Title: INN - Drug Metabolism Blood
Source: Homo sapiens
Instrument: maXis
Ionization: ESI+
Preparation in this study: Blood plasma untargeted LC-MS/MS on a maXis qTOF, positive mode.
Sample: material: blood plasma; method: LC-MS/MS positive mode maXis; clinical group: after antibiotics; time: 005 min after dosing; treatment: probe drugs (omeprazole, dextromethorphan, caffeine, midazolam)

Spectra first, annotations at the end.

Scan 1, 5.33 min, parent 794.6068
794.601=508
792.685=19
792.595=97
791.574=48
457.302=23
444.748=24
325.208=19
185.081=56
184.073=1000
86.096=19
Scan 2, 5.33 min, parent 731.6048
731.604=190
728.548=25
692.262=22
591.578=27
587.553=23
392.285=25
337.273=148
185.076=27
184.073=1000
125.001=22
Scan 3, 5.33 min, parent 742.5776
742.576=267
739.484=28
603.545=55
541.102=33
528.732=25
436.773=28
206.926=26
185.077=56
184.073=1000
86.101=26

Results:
1 (794.6068): ether phosphatidylcholine; PC O-38:5; C46H84NO7P; [M+H]+.
Annotated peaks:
  m/z 794.601 precursor
  m/z 185.081 C9H13O4+
  m/z 184.073 C5H15NO4P+
2 (731.6048): Fragments are those of a sphingomyelin. Mass fits SM 36:1;O2, C41H83N2O6P, as [M+H]+. Sum composition; the individual chains are not resolved.
Annotated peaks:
  m/z 731.604 precursor
  m/z 184.073 C5H15NO4P+
3 (742.5776): ether phosphatidylcholine; PC O-34:3; C42H80NO7P; [M+H]+.
Annotated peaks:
  m/z 742.576 precursor
  m/z 603.545 C36H76O4P+ loss of C6H5NO3
  m/z 184.073 C5H15NO4P+
